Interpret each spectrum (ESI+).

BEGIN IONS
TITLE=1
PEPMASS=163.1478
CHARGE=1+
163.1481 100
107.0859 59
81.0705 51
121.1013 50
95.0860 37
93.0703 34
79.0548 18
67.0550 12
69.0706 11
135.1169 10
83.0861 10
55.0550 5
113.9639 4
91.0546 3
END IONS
Composition C12H19+; not identified further. Estimated probability 0.99. It comes off at 5.2 min.
Peak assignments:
- 55.0550: C4H7+
- 67.0550: C5H7+ (loss of C7H12)
- 69.0706: C5H9+ (loss of C7H10)
- 79.0548: C6H7+ (loss of C6H12)
- 81.0705: C6H9+ (loss of C6H10)
- 83.0861: C6H11+ (loss of C6H8)
- 91.0546: C7H7+ (loss of C5H12)
- 93.0703: C7H9+ (loss of C5H10)
- 95.0860: C7H11+ (loss of C5H8)
- 107.0859: C8H11+ (loss of C4H8)
- 121.1013: C9H13+ (loss of C3H6)
- 135.1169: C10H15+ (loss of C2H4)
- 163.1481: C12H19+ (precursor)

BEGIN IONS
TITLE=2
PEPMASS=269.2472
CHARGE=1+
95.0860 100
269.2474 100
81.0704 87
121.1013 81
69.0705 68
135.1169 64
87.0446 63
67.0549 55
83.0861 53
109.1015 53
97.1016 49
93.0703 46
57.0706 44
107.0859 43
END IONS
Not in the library, but it fragments like FA 16:1 offset by +14.0157 = +CH2. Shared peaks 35, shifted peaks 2. Formula C17H32O2, [M+H]+. Suggests one more CH2 (methylated form or homolog). The link is tentative. It comes off at 5.2 min.
Peak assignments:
- 57.0706: C4H9+
- 67.0549: C5H7+
- 69.0705: C5H9+
- 81.0704: C6H9+
- 83.0861: C6H11+
- 93.0703: C7H9+
- 95.0860: C7H11+
- 97.1016: C7H13+
- 107.0859: C8H11+
- 109.1015: C8H13+
- 121.1013: C9H13+
- 135.1169: C10H15+
- 269.2474: C17H33O2+ (precursor)

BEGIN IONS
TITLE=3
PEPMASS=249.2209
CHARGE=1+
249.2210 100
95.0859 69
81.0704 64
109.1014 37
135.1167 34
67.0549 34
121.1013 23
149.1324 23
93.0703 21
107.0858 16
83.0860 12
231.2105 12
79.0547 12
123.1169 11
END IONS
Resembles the [M+H-H2O]+ spectrum of FA 16:1 (m/z 237.2213); the precursor differs by +C. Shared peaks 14, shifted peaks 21. That gives C17H29O+. It comes off at 5.3 min.
Peak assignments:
- 67.0549: C5H7+
- 79.0547: C6H7+
- 81.0704: C6H9+
- 83.0860: C6H11+
- 93.0703: C7H9+
- 95.0859: C7H11+
- 107.0858: C8H11+
- 109.1014: C8H13+
- 121.1013: C9H13+
- 123.1169: C9H15+
- 135.1167: C10H15+
- 149.1324: C11H17+
- 231.2105: C17H27+ (loss of H2O)
- 249.2210: C17H29O+ (precursor)

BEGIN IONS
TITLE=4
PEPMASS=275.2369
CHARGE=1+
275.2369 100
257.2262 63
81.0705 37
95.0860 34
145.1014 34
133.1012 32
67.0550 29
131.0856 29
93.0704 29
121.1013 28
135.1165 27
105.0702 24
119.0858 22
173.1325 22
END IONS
Composition C19H31O+; not identified further. Estimated probability 1.00. It comes off at 5.3 min.
Peak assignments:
- 67.0550: C5H7+
- 81.0705: C6H9+
- 93.0704: C7H9+
- 95.0860: C7H11+
- 105.0702: C8H9+
- 119.0858: C9H11+
- 121.1013: C9H13+
- 131.0856: C10H11+
- 133.1012: C10H13+
- 135.1165: C10H15+
- 145.1014: C11H13+
- 173.1325: C13H17+
- 257.2262: C19H29+ (loss of H2O)
- 275.2369: C19H31O+ (precursor)

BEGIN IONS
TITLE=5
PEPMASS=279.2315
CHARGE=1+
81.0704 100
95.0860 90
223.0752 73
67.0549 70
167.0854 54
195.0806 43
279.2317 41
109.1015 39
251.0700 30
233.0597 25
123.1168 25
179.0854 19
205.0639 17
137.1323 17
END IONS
Composition C18H31O2+; not identified further. Estimated probability 1.00. It comes off at 5.3 min.
Peak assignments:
- 67.0549: C5H7+
- 81.0704: C6H9+
- 95.0860: C7H11+
- 109.1015: C8H13+
- 123.1168: C9H15+
- 137.1323: C10H17+
- 279.2317: C18H31O2+ (precursor)

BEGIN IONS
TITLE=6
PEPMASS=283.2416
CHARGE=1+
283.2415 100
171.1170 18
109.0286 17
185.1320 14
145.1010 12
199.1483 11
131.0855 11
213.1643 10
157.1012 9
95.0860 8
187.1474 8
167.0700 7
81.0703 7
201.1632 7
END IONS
Composition C21H31+; not identified further. Estimated probability 0.99. It comes off at 5.3 min.
Peak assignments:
- 81.0703: C6H9+
- 95.0860: C7H11+
- 131.0855: C10H11+
- 145.1010: C11H13+
- 157.1012: C12H13+
- 171.1170: C13H15+
- 185.1320: C14H17+ (loss of C7H14)
- 187.1474: C14H19+ (loss of C7H12)
- 199.1483: C15H19+ (loss of C6H12)
- 201.1632: C15H21+ (loss of C6H10)
- 213.1643: C16H21+ (loss of C5H10)
- 283.2415: C21H31+ (precursor)

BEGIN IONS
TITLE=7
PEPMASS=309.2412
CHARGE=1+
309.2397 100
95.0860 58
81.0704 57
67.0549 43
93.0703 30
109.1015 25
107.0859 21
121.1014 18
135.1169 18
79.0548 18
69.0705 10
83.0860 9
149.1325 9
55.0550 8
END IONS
No confident match or formula. It comes off at 5.3 min.

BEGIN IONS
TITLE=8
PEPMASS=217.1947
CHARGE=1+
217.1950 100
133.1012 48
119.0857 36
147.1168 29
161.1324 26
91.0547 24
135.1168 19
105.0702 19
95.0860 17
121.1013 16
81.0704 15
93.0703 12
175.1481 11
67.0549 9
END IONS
Composition C16H25+; not identified further. Estimated probability 1.00. It comes off at 5.4 min.
Peak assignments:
- 67.0549: C5H7+
- 81.0704: C6H9+
- 91.0547: C7H7+
- 93.0703: C7H9+
- 95.0860: C7H11+
- 105.0702: C8H9+
- 119.0857: C9H11+ (loss of C7H14)
- 121.1013: C9H13+ (loss of C7H12)
- 133.1012: C10H13+ (loss of C6H12)
- 135.1168: C10H15+ (loss of C6H10)
- 147.1168: C11H15+ (loss of C5H10)
- 161.1324: C12H17+ (loss of C4H8)
- 175.1481: C13H19+ (loss of C3H6)
- 217.1950: C16H25+ (precursor)

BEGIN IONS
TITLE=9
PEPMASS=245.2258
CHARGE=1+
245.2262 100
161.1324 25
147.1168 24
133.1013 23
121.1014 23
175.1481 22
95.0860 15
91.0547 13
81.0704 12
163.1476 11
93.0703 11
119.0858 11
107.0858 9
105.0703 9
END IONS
Composition C18H29+; not identified further. Estimated probability 1.00. It comes off at 5.4 min.
Peak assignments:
- 81.0704: C6H9+
- 91.0547: C7H7+
- 93.0703: C7H9+
- 95.0860: C7H11+
- 105.0703: C8H9+
- 107.0858: C8H11+
- 119.0858: C9H11+
- 121.1014: C9H13+
- 133.1013: C10H13+
- 147.1168: C11H15+ (loss of C7H14)
- 161.1324: C12H17+ (loss of C6H12)
- 163.1476: C12H19+ (loss of C6H10)
- 175.1481: C13H19+ (loss of C5H10)
- 245.2262: C18H29+ (precursor)

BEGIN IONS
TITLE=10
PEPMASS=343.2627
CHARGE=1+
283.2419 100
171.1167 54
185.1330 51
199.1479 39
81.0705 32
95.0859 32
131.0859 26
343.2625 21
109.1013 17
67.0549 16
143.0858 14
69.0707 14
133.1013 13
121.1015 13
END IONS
Composition C23H35O2+; not identified further. Estimated probability 1.00. It comes off at 5.4 min.
Peak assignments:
- 67.0549: C5H7+
- 69.0707: C5H9+
- 81.0705: C6H9+
- 95.0859: C7H11+
- 109.1013: C8H13+
- 121.1015: C9H13+
- 131.0859: C10H11+
- 133.1013: C10H13+
- 143.0858: C11H11+
- 171.1167: C13H15+
- 185.1330: C14H17+
- 199.1479: C15H19+
- 283.2419: C21H31+ (loss of C2H4O2)
- 343.2625: C23H35O2+ (precursor)
Structure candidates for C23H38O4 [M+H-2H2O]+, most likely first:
- Meteneprost, C=C1CC(O)C(C=CC(O)C(C)(C)CCCC)C1CC=CCCCC(=O)O 11%
- none of these 89%

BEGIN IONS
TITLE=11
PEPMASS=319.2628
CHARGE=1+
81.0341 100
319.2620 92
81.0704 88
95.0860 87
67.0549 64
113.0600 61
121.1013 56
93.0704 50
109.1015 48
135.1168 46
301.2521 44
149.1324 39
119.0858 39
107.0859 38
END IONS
Composition C21H35O2+; not identified further. Estimated probability 1.00. It comes off at 5.5 min.
Peak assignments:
- 67.0549: C5H7+
- 81.0341: C5H5O+
- 81.0704: C6H9+
- 93.0704: C7H9+
- 95.0860: C7H11+
- 107.0859: C8H11+
- 109.1015: C8H13+
- 113.0600: C6H9O2+
- 119.0858: C9H11+
- 121.1013: C9H13+
- 135.1168: C10H15+
- 149.1324: C11H17+
- 301.2521: C21H33O+ (loss of H2O)
- 319.2620: C21H35O2+ (precursor)

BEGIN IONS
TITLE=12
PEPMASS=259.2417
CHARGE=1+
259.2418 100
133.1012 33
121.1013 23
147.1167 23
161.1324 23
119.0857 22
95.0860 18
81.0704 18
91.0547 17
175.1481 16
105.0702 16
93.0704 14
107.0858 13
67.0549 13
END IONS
Composition C19H31+; not identified further. Estimated probability 0.95. It comes off at 5.5 min.
Peak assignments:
- 67.0549: C5H7+
- 81.0704: C6H9+
- 91.0547: C7H7+
- 93.0704: C7H9+
- 95.0860: C7H11+
- 105.0702: C8H9+
- 107.0858: C8H11+
- 119.0857: C9H11+
- 121.1013: C9H13+
- 133.1012: C10H13+
- 147.1167: C11H15+
- 161.1324: C12H17+ (loss of C7H14)
- 175.1481: C13H19+ (loss of C6H12)
- 259.2418: C19H31+ (precursor)

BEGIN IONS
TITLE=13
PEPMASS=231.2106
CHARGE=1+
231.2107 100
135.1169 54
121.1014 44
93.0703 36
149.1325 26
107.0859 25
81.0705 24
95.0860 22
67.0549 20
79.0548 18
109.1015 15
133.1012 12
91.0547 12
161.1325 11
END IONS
Composition C17H27+; not identified further. Estimated probability 1.00. It comes off at 5.5 min.
Peak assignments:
- 67.0549: C5H7+
- 79.0548: C6H7+
- 81.0705: C6H9+
- 91.0547: C7H7+
- 93.0703: C7H9+
- 95.0860: C7H11+
- 107.0859: C8H11+
- 109.1015: C8H13+
- 121.1014: C9H13+
- 133.1012: C10H13+ (loss of C7H14)
- 135.1169: C10H15+ (loss of C7H12)
- 149.1325: C11H17+ (loss of C6H10)
- 161.1325: C12H17+ (loss of C5H10)
- 231.2107: C17H27+ (precursor)

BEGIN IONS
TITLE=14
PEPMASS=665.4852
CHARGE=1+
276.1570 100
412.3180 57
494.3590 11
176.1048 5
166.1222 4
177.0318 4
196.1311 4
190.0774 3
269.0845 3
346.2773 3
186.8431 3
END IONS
No annotation. It comes off at 5.6 min.

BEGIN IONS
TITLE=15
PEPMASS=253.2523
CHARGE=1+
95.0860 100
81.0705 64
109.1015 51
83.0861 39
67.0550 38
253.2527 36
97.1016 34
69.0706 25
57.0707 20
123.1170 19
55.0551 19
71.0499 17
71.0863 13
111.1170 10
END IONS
Composition C17H33O+; not identified further. Estimated probability 1.00. It comes off at 5.6 min.
Peak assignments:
- 55.0551: C4H7+
- 57.0707: C4H9+
- 67.0550: C5H7+
- 69.0706: C5H9+
- 71.0499: C4H7O+
- 71.0863: C5H11+
- 81.0705: C6H9+
- 83.0861: C6H11+
- 95.0860: C7H11+
- 97.1016: C7H13+
- 109.1015: C8H13+
- 111.1170: C8H15+
- 123.1170: C9H15+
- 253.2527: C17H33O+ (precursor)

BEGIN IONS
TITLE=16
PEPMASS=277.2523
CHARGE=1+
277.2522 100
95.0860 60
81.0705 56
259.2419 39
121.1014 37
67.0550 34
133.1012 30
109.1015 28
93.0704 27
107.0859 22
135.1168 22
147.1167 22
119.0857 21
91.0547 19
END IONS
Composition C19H33O+; not identified further. Estimated probability 0.99. It comes off at 5.6 min.
Peak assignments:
- 67.0550: C5H7+
- 81.0705: C6H9+
- 91.0547: C7H7+
- 93.0704: C7H9+
- 95.0860: C7H11+
- 107.0859: C8H11+
- 109.1015: C8H13+
- 119.0857: C9H11+
- 121.1014: C9H13+
- 133.1012: C10H13+
- 135.1168: C10H15+
- 147.1167: C11H15+
- 259.2419: C19H31+ (loss of H2O)
- 277.2522: C19H33O+ (precursor)

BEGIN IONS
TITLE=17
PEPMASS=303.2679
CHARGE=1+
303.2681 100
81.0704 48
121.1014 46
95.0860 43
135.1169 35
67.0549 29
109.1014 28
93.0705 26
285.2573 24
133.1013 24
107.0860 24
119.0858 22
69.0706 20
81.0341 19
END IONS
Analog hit: FA 20:3 | [M+H-H2O]+ | delta +14.0157 | +CH2. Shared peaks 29, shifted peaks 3. Ion formula C21H35O+. Most simply one more CH2 (methylated form or homolog), position undetermined. The scaffold is a hypothesis. It comes off at 5.6 min.
Peak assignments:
- 67.0549: C5H7+
- 69.0706: C5H9+
- 81.0704: C6H9+
- 93.0705: C7H9+
- 95.0860: C7H11+
- 107.0860: C8H11+
- 109.1014: C8H13+
- 119.0858: C9H11+
- 121.1014: C9H13+
- 133.1013: C10H13+
- 135.1169: C10H15+
- 285.2573: C21H33+ (loss of H2O)
- 303.2681: C21H35O+ (precursor)

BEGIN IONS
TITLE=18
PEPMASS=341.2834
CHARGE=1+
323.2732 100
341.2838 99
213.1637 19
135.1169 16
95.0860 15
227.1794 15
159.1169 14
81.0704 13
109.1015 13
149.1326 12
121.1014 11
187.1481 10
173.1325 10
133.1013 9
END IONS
Composition C24H37O+; not identified further. Class: Steroids and steroid derivatives. Estimated probability 1.00. It comes off at 5.6 min.
Peak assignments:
- 81.0704: C6H9+
- 95.0860: C7H11+
- 109.1015: C8H13+
- 121.1014: C9H13+
- 133.1013: C10H13+
- 135.1169: C10H15+
- 149.1326: C11H17+
- 159.1169: C12H15+
- 173.1325: C13H17+
- 187.1481: C14H19+
- 213.1637: C16H21+
- 227.1794: C17H23+
- 323.2732: C24H35+ (loss of H2O)
- 341.2838: C24H37O+ (precursor)
Structure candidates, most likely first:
- CC(CCC=O)C1CCC2C3CCC4CC(O)CCC4(C)C3=CCC12C as [M+H-H2O]+ 4%
- CC(=O)CCCC1CCC2C3CC=C4CC(O)CCC4(C)C3CCC12C as [M+H-H2O]+ 3%
- Lithocholic acid, CC(CCC(=O)O)C1CCC2C3CCC4CC(O)CCC4(C)C3CCC12C as [M+H-2H2O]+ 3%
- none of these 90%

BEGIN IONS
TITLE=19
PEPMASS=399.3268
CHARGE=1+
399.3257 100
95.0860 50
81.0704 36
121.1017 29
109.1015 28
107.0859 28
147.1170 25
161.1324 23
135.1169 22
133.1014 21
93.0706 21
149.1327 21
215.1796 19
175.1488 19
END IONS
Composition C27H43O2+; not identified further. Class: Steroids and steroid derivatives. Estimated probability 1.00. It comes off at 5.6 min.
Peak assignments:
- 81.0704: C6H9+
- 93.0706: C7H9+
- 95.0860: C7H11+
- 107.0859: C8H11+
- 109.1015: C8H13+
- 121.1017: C9H13+
- 133.1014: C10H13+
- 135.1169: C10H15+
- 147.1170: C11H15+
- 149.1327: C11H17+
- 161.1324: C12H17+
- 175.1488: C13H19+
- 215.1796: C16H23+
- 399.3257: C27H43O2+ (precursor)
Structure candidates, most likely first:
- 3-hydroxy-5-cholestenoic acid, CC(CCCC(C)C1CCC2C3CC=C4CC(O)CCC4(C)C3CCC12C)C(=O)O as [M+H-H2O]+ 5%
- 3beta,7beta-Dihydroxy-5beta-cholestan-26-oic acid, CC(CCCC(C)C1CCC2C3C(O)CC4CC(O)CCC4(C)C3CCC12C)C(=O)O as [M+H-2H2O]+ 5%
- none of these 90%

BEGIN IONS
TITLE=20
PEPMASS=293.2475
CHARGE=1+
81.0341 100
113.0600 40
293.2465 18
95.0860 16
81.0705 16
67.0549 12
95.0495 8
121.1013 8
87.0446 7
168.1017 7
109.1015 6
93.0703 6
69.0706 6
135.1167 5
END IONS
Composition C19H33O2+; not identified further. Estimated probability 1.00. It comes off at 5.7 min.
Peak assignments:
- 67.0549: C5H7+
- 69.0706: C5H9+
- 81.0341: C5H5O+
- 81.0705: C6H9+
- 87.0446: C4H7O2+
- 93.0703: C7H9+
- 95.0495: C6H7O+
- 95.0860: C7H11+
- 109.1015: C8H13+
- 113.0600: C6H9O2+
- 121.1013: C9H13+
- 135.1167: C10H15+
- 293.2465: C19H33O2+ (precursor)

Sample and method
Source: Homo sapiens
Mass spectrometer: Q Exactive
Time: visit T3
Extract: methanol-water (1:1)
Material: feces
Clinical group: rheumatoid arthritis
Method: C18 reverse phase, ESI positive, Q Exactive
Treatment: anti-inflammatory diet
Title: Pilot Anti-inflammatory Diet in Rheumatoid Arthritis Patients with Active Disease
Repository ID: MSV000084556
